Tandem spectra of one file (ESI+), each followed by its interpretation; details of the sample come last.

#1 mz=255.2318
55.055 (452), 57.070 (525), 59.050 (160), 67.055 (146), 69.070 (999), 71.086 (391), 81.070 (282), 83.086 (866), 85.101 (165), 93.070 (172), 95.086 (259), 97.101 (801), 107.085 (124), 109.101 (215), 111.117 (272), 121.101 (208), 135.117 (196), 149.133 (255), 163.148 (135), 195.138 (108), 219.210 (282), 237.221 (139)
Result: Composition C16H31O2+; not identified further. Likely class: Fatty Acyls. Estimated probability 1.00. RT = 465 s.
Peaks: m/z 237.221 C16H29O+ | m/z 219.210 C16H27+ | m/z 135.117 C10H15+ | m/z 121.101 C9H13+ | m/z 111.117 C8H15+ | m/z 109.101 C8H13+ | m/z 107.085 C8H11+ | m/z 97.101 C7H13+ | m/z 95.086 C7H11+ | m/z 93.070 C7H9+ | m/z 85.101 C6H13+ | m/z 83.086 C6H11+ | m/z 81.070 C6H9+ | m/z 71.086 C5H11+ | m/z 69.070 C5H9+ | m/z 67.055 C5H7+ | m/z 59.050 C3H7O+ | m/z 57.070 C4H9+ | m/z 55.055 C4H7+

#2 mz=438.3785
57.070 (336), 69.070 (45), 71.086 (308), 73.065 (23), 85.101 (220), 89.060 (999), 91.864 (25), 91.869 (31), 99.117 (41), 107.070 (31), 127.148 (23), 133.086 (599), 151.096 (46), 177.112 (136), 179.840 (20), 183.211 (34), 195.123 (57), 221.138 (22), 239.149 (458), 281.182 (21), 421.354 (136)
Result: Likely formula C23H48O6 ([M+NH4]+, ion C23H52NO6+). Likely class: Organooxygen compounds. Estimated probability 0.99. RT = 439 s.
Peaks: m/z 239.149 C10H23O6+ | m/z 195.123 C8H19O5+ | m/z 151.096 C6H15O4+ | m/z 99.117 C7H15+ | m/z 85.101 C6H13+ | m/z 71.086 C5H11+ | m/z 69.070 C5H9+ | m/z 57.070 C4H9+
Candidates for C23H48O6 [M+NH4]+, with the chance of each: 2-[2-[2-[2-(2-tridecoxyethoxy)ethoxy]ethoxy]ethoxy]ethanol, CCCCCCCCCCCCCOCCOCCOCCOCCOCCO, p=0.30 | something else, p=0.70

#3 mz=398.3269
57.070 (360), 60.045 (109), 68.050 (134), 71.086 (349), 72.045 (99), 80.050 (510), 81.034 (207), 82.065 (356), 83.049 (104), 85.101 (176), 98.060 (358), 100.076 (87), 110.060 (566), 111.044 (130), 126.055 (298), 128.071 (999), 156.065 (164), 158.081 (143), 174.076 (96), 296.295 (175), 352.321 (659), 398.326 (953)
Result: Formula only (level 4): ion C23H44NO4+; adduct uncertain. RT = 461 s.
Peaks: m/z 398.326 C23H44NO4+ precursor | m/z 352.321 C22H42NO2+ | m/z 296.295 C19H38NO+ | m/z 174.076 C7H12NO4+ | m/z 158.081 C7H12NO3+ | m/z 156.065 C7H10NO3+ | m/z 128.071 C6H10NO2+ | m/z 126.055 C6H8NO2+ | m/z 111.044 C6H7O2+ | m/z 110.060 C6H8NO+ | m/z 100.076 C5H10NO+ | m/z 98.060 C5H8NO+ | m/z 85.101 C6H13+ | m/z 83.049 C5H7O+ | m/z 82.065 C5H8N+ | m/z 81.034 C5H5O+ | m/z 80.050 C5H6N+ | m/z 72.045 C3H6NO+ | m/z 71.086 C5H11+ | m/z 68.050 C4H6N+ | m/z 60.045 C2H6NO+ | m/z 57.070 C4H9+

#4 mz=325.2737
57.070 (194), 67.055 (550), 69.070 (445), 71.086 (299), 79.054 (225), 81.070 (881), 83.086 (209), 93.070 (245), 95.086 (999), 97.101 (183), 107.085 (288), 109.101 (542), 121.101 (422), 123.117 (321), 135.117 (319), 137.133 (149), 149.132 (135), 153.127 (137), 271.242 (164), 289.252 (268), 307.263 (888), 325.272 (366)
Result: Level 3: related to the [M+H-H2O]+ ion of 8-hydroxy-8-(3-octyloxiran-2-yl)octanoic acid, CCCCCCCCC1OC1C(O)CCCCCCC(=O)O, with +C2H4 (+28.0313 Da). Ion formula C20H37O3+. Reads as C2H4 more (chain two carbons longer, or two methyls). The link is tentative. RT = 452 s.
Peaks: m/z 325.272 C20H37O3+ precursor | m/z 307.263 C20H35O2+ | m/z 289.252 C20H33O+ | m/z 271.242 C20H31+ | m/z 153.127 C10H17O+ | m/z 149.132 C11H17+ | m/z 137.133 C10H17+ | m/z 135.117 C10H15+ | m/z 123.117 C9H15+ | m/z 121.101 C9H13+ | m/z 109.101 C8H13+ | m/z 107.085 C8H11+ | m/z 97.101 C7H13+ | m/z 95.086 C7H11+ | m/z 93.070 C7H9+ | m/z 83.086 C6H11+ | m/z 81.070 C6H9+ | m/z 79.054 C6H7+ | m/z 71.086 C5H11+ | m/z 69.070 C5H9+ | m/z 67.055 C5H7+ | m/z 57.070 C4H9+

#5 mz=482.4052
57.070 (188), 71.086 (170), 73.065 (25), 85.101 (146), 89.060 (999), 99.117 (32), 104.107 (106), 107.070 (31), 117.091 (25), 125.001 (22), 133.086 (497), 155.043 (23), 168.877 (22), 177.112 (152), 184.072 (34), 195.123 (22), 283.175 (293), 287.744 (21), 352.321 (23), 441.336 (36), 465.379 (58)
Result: Likely formula C25H52O7 ([M+NH4]+, ion C25H56NO7+). Likely class: Organooxygen compounds. Estimated probability 0.97. RT = 443 s.
Peaks: m/z 465.379 C25H53O7+ | m/z 283.175 C12H27O7+ | m/z 85.101 C6H13+ | m/z 71.086 C5H11+ | m/z 57.070 C4H9+
Candidates for C25H52O7 [M+NH4]+, with the chance of each: CCCCCCCCCCCCCOCCOCCOCCOCCOCCOCCO, p=0.30 | CC(C)CCCCCCCCCCOCCOCCOCCOCCOCCOCCO, p=0.11 | something else, p=0.59

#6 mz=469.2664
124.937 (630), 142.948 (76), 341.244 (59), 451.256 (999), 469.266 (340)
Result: No annotation. RT = 465 s

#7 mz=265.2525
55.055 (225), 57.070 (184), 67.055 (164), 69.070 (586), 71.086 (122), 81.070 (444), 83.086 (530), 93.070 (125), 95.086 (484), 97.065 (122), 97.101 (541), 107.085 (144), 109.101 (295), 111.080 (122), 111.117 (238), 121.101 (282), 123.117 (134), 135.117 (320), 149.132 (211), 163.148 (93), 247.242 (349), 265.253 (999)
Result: Composition C18H33O+; not identified further. Likely class: Fatty Acyls. Estimated probability 1.00. RT = 470 s.
Peaks: m/z 265.253 C18H33O+ precursor | m/z 247.242 C18H31+ | m/z 163.148 C12H19+ | m/z 149.132 C11H17+ | m/z 135.117 C10H15+ | m/z 123.117 C9H15+ | m/z 121.101 C9H13+ | m/z 111.117 C8H15+ | m/z 111.080 C7H11O+ | m/z 109.101 C8H13+ | m/z 107.085 C8H11+ | m/z 97.101 C7H13+ | m/z 97.065 C6H9O+ | m/z 95.086 C7H11+ | m/z 93.070 C7H9+ | m/z 83.086 C6H11+ | m/z 81.070 C6H9+ | m/z 71.086 C5H11+ | m/z 69.070 C5H9+ | m/z 67.055 C5H7+ | m/z 57.070 C4H9+ | m/z 55.055 C4H7+

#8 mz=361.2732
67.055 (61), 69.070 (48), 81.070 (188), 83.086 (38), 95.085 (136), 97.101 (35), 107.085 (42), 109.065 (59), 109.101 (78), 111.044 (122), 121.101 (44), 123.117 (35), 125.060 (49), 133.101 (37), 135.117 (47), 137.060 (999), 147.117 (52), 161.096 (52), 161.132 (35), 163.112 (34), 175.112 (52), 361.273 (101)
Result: Composition C23H37O3+; not identified further. Estimated probability 0.99. RT = 466 s.
Peaks: m/z 361.273 C23H37O3+ precursor | m/z 175.112 C12H15O+ | m/z 161.096 C11H13O+ | m/z 147.117 C11H15+ | m/z 137.060 C8H9O2+ | m/z 135.117 C10H15+ | m/z 125.060 C7H9O2+ | m/z 121.101 C9H13+ | m/z 111.044 C6H7O2+ | m/z 109.101 C8H13+ | m/z 109.065 C7H9O+ | m/z 107.085 C8H11+ | m/z 95.085 C7H11+ | m/z 81.070 C6H9+ | m/z 69.070 C5H9+ | m/z 67.055 C5H7+

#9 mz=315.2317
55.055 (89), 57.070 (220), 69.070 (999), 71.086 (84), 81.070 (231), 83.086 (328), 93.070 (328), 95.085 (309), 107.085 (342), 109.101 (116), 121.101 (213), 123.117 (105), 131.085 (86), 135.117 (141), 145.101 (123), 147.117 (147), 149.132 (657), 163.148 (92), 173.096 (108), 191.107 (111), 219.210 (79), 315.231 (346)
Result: Composition C21H31O2+; not identified further. Estimated probability 1.00. RT = 447 s.
Peaks: m/z 315.231 C21H31O2+ precursor | m/z 219.210 C16H27+ | m/z 191.107 C12H15O2+ | m/z 173.096 C12H13O+ | m/z 163.148 C12H19+ | m/z 149.132 C11H17+ | m/z 147.117 C11H15+ | m/z 145.101 C11H13+ | m/z 135.117 C10H15+ | m/z 131.085 C10H11+ | m/z 123.117 C9H15+ | m/z 121.101 C9H13+ | m/z 109.101 C8H13+ | m/z 107.085 C8H11+ | m/z 95.085 C7H11+ | m/z 93.070 C7H9+ | m/z 83.086 C6H11+ | m/z 81.070 C6H9+ | m/z 71.086 C5H11+ | m/z 69.070 C5H9+ | m/z 57.070 C4H9+ | m/z 55.055 C4H7+

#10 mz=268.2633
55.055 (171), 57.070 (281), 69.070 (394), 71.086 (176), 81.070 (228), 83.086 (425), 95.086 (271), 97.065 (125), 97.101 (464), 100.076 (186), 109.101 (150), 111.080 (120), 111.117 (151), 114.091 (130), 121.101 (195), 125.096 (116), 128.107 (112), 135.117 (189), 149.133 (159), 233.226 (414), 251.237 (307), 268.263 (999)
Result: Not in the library, but it fragments like FA 18:1 amide offset by -14.0157 = -CH2. That gives C17H33NO ([M+H]+). Probably one CH2 fewer (demethylated form or lower homolog); the site is not known. RT = 449 s.
Peaks: m/z 268.263 C17H34NO+ precursor | m/z 251.237 C17H31O+ | m/z 233.226 C17H29+ | m/z 135.117 C10H15+ | m/z 128.107 C7H14NO+ | m/z 125.096 C8H13O+ | m/z 121.101 C9H13+ | m/z 114.091 C6H12NO+ | m/z 111.117 C8H15+ | m/z 111.080 C7H11O+ | m/z 109.101 C8H13+ | m/z 100.076 C5H10NO+ | m/z 97.101 C7H13+ | m/z 97.065 C6H9O+ | m/z 95.086 C7H11+ | m/z 83.086 C6H11+ | m/z 81.070 C6H9+ | m/z 71.086 C5H11+ | m/z 69.070 C5H9+ | m/z 57.070 C4H9+ | m/z 55.055 C4H7+

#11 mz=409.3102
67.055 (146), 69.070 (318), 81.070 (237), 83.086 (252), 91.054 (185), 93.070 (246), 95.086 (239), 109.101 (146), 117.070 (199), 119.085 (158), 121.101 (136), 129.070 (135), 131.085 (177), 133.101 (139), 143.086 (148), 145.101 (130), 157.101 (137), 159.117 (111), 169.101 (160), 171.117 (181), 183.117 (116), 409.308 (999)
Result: Composition C28H41O2+; not identified further. Estimated probability 0.98. RT = 472 s.
Peaks: m/z 409.308 C28H41O2+ precursor | m/z 183.117 C14H15+ | m/z 171.117 C13H15+ | m/z 169.101 C13H13+ | m/z 159.117 C12H15+ | m/z 157.101 C12H13+ | m/z 145.101 C11H13+ | m/z 143.086 C11H11+ | m/z 133.101 C10H13+ | m/z 131.085 C10H11+ | m/z 129.070 C10H9+ | m/z 121.101 C9H13+ | m/z 119.085 C9H11+ | m/z 117.070 C9H9+ | m/z 109.101 C8H13+ | m/z 95.086 C7H11+ | m/z 93.070 C7H9+ | m/z 91.054 C7H7+ | m/z 83.086 C6H11+ | m/z 81.070 C6H9+ | m/z 69.070 C5H9+ | m/z 67.055 C5H7+

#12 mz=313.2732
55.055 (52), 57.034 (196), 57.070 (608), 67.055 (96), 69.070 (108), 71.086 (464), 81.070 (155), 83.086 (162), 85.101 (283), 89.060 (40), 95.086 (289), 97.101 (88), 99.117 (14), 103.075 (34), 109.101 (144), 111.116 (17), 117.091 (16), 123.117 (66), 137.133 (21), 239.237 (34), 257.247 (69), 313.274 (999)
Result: Composition C19H37O3+; not identified further. Likely class: Glycerolipids. Estimated probability 1.00. RT = 468 s.
Peaks: m/z 313.274 C19H37O3+ precursor | m/z 257.247 C16H33O2+ | m/z 239.237 C16H31O+ | m/z 123.117 C9H15+ | m/z 109.101 C8H13+ | m/z 103.075 C5H11O2+ | m/z 97.101 C7H13+ | m/z 95.086 C7H11+ | m/z 85.101 C6H13+ | m/z 83.086 C6H11+ | m/z 81.070 C6H9+ | m/z 71.086 C5H11+ | m/z 69.070 C5H9+ | m/z 67.055 C5H7+ | m/z 57.070 C4H9+ | m/z 57.034 C3H5O+ | m/z 55.055 C4H7+

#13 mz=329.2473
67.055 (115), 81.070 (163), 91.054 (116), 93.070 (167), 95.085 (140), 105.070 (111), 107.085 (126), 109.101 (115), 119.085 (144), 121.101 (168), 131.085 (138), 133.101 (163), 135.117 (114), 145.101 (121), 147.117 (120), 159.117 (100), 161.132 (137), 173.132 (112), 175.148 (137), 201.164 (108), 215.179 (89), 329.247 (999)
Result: Composition C22H33O2+; not identified further. Likely class: Fatty Acyls. Estimated probability 1.00. RT = 466 s.
Peaks: m/z 329.247 C22H33O2+ precursor | m/z 215.179 C16H23+ | m/z 201.164 C15H21+ | m/z 175.148 C13H19+ | m/z 173.132 C13H17+ | m/z 161.132 C12H17+ | m/z 159.117 C12H15+ | m/z 147.117 C11H15+ | m/z 145.101 C11H13+ | m/z 135.117 C10H15+ | m/z 133.101 C10H13+ | m/z 131.085 C10H11+ | m/z 121.101 C9H13+ | m/z 119.085 C9H11+ | m/z 109.101 C8H13+ | m/z 107.085 C8H11+ | m/z 105.070 C8H9+ | m/z 95.085 C7H11+ | m/z 93.070 C7H9+ | m/z 91.054 C7H7+ | m/z 81.070 C6H9+ | m/z 67.055 C5H7+

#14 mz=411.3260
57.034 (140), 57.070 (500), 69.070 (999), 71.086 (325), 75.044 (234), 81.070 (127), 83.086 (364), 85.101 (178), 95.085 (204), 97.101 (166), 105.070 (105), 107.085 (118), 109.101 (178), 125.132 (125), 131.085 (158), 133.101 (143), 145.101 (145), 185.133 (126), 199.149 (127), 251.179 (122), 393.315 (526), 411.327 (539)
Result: Composition C28H43O2+; not identified further. Likely class: Steroids and steroid derivatives. Estimated probability 1.00. RT = 462 s.
Peaks: m/z 411.327 C28H43O2+ precursor | m/z 393.315 C28H41O+ | m/z 251.179 C19H23+ | m/z 199.149 C15H19+ | m/z 185.133 C14H17+ | m/z 145.101 C11H13+ | m/z 133.101 C10H13+ | m/z 131.085 C10H11+ | m/z 125.132 C9H17+ | m/z 109.101 C8H13+ | m/z 107.085 C8H11+ | m/z 105.070 C8H9+ | m/z 97.101 C7H13+ | m/z 95.085 C7H11+ | m/z 85.101 C6H13+ | m/z 83.086 C6H11+ | m/z 81.070 C6H9+ | m/z 75.044 C3H7O2+ | m/z 71.086 C5H11+ | m/z 69.070 C5H9+ | m/z 57.070 C4H9+ | m/z 57.034 C3H5O+

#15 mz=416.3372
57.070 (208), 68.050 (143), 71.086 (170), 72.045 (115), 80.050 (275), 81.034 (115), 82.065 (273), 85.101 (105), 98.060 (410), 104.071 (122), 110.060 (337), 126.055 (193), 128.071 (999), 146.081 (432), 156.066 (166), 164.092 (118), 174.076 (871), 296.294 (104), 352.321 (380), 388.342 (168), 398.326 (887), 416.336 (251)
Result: Composition C23H46NO5+; not identified further. Estimated probability 0.98. RT = 462 s.
Peaks: m/z 416.336 C23H46NO5+ precursor | m/z 398.326 C23H44NO4+ | m/z 388.342 C22H46NO4+ | m/z 352.321 C22H42NO2+ | m/z 296.294 C19H38NO+ | m/z 174.076 C7H12NO4+ | m/z 164.092 C6H14NO4+ | m/z 156.066 C7H10NO3+ | m/z 146.081 C6H12NO3+ | m/z 128.071 C6H10NO2+ | m/z 126.055 C6H8NO2+ | m/z 110.060 C6H8NO+ | m/z 104.071 C4H10NO2+ | m/z 98.060 C5H8NO+ | m/z 85.101 C6H13+ | m/z 82.065 C5H8N+ | m/z 81.034 C5H5O+ | m/z 80.050 C5H6N+ | m/z 72.045 C3H6NO+ | m/z 71.086 C5H11+ | m/z 68.050 C4H6N+ | m/z 57.070 C4H9+

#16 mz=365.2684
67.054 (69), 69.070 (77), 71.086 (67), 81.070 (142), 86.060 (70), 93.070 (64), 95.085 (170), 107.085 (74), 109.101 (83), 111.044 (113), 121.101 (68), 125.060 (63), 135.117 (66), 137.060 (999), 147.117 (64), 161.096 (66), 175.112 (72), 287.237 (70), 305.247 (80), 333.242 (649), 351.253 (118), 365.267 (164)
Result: Composition C22H37O4+; not identified further. Estimated probability 0.99. RT = 442 s.
Peaks: m/z 365.267 C22H37O4+ precursor | m/z 351.253 C21H35O4+ | m/z 333.242 C21H33O3+ | m/z 305.247 C20H33O2+ | m/z 287.237 C20H31O+ | m/z 175.112 C12H15O+ | m/z 161.096 C11H13O+ | m/z 147.117 C11H15+ | m/z 137.060 C8H9O2+ | m/z 135.117 C10H15+ | m/z 125.060 C7H9O2+ | m/z 121.101 C9H13+ | m/z 111.044 C6H7O2+ | m/z 109.101 C8H13+ | m/z 107.085 C8H11+ | m/z 95.085 C7H11+ | m/z 93.070 C7H9+ | m/z 81.070 C6H9+ | m/z 71.086 C5H11+ | m/z 69.070 C5H9+ | m/z 67.054 C5H7+

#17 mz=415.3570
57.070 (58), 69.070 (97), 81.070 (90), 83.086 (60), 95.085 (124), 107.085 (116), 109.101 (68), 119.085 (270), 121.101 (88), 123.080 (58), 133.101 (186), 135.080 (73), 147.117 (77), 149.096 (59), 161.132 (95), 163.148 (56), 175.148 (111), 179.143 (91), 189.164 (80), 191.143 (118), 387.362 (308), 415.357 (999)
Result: Composition C28H47O2+; not identified further. Estimated probability 0.95. RT = 474 s.
Peaks: m/z 415.357 C28H47O2+ precursor | m/z 387.362 C27H47O+ | m/z 191.143 C13H19O+ | m/z 189.164 C14H21+ | m/z 179.143 C12H19O+ | m/z 175.148 C13H19+ | m/z 163.148 C12H19+ | m/z 161.132 C12H17+ | m/z 149.096 C10H13O+ | m/z 147.117 C11H15+ | m/z 135.080 C9H11O+ | m/z 133.101 C10H13+ | m/z 123.080 C8H11O+ | m/z 121.101 C9H13+ | m/z 119.085 C9H11+ | m/z 109.101 C8H13+ | m/z 107.085 C8H11+ | m/z 95.085 C7H11+ | m/z 83.086 C6H11+ | m/z 81.070 C6H9+ | m/z 69.070 C5H9+ | m/z 57.070 C4H9+

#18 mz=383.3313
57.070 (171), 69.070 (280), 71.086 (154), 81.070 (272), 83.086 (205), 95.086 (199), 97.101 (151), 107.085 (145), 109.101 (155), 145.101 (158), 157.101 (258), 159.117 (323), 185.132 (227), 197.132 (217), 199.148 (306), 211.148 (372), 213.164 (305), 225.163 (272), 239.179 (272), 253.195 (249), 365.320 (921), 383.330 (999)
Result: Composition C27H43O+; not identified further. Likely class: Steroids and steroid derivatives. Estimated probability 0.99. RT = 456 s.
Peaks: m/z 383.330 C27H43O+ precursor | m/z 365.320 C27H41+ | m/z 253.195 C19H25+ | m/z 239.179 C18H23+ | m/z 225.163 C17H21+ | m/z 213.164 C16H21+ | m/z 211.148 C16H19+ | m/z 199.148 C15H19+ | m/z 197.132 C15H17+ | m/z 185.132 C14H17+ | m/z 159.117 C12H15+ | m/z 157.101 C12H13+ | m/z 145.101 C11H13+ | m/z 109.101 C8H13+ | m/z 107.085 C8H11+ | m/z 97.101 C7H13+ | m/z 95.086 C7H11+ | m/z 83.086 C6H11+ | m/z 81.070 C6H9+ | m/z 71.086 C5H11+ | m/z 69.070 C5H9+ | m/z 57.070 C4H9+

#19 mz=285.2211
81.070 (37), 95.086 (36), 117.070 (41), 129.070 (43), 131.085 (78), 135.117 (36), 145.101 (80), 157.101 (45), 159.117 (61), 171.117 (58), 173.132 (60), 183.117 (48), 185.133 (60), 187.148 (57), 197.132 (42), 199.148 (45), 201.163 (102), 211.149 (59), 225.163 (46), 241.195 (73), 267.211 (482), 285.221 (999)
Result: Composition C20H29O+; not identified further. Likely class: Fatty Acyls. Estimated probability 1.00. RT = 448 s.
Peaks: m/z 285.221 C20H29O+ precursor | m/z 267.211 C20H27+ | m/z 241.195 C18H25+ | m/z 225.163 C17H21+ | m/z 211.149 C16H19+ | m/z 201.163 C15H21+ | m/z 199.148 C15H19+ | m/z 197.132 C15H17+ | m/z 187.148 C14H19+ | m/z 185.133 C14H17+ | m/z 183.117 C14H15+ | m/z 173.132 C13H17+ | m/z 171.117 C13H15+ | m/z 159.117 C12H15+ | m/z 157.101 C12H13+ | m/z 145.101 C11H13+ | m/z 135.117 C10H15+ | m/z 131.085 C10H11+ | m/z 129.070 C10H9+ | m/z 117.070 C9H9+ | m/z 95.086 C7H11+ | m/z 81.070 C6H9+

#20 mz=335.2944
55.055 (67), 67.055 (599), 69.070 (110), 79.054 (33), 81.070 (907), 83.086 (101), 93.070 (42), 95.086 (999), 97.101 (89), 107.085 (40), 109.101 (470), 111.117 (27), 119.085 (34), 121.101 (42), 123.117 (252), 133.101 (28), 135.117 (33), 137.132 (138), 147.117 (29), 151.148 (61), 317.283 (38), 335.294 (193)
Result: Composition C22H39O2+; not identified further. Likely class: Fatty Acyls. Estimated probability 1.00. RT = 453 s.
Peaks: m/z 335.294 C22H39O2+ precursor | m/z 151.148 C11H19+ | m/z 137.132 C10H17+ | m/z 123.117 C9H15+ | m/z 121.101 C9H13+ | m/z 109.101 C8H13+ | m/z 107.085 C8H11+ | m/z 97.101 C7H13+ | m/z 95.086 C7H11+ | m/z 93.070 C7H9+ | m/z 83.086 C6H11+ | m/z 81.070 C6H9+ | m/z 69.070 C5H9+ | m/z 67.055 C5H7+ | m/z 55.055 C4H7+

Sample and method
Source given for the study: environmental samples
Mass spectrometer: Q Exactive
Preparation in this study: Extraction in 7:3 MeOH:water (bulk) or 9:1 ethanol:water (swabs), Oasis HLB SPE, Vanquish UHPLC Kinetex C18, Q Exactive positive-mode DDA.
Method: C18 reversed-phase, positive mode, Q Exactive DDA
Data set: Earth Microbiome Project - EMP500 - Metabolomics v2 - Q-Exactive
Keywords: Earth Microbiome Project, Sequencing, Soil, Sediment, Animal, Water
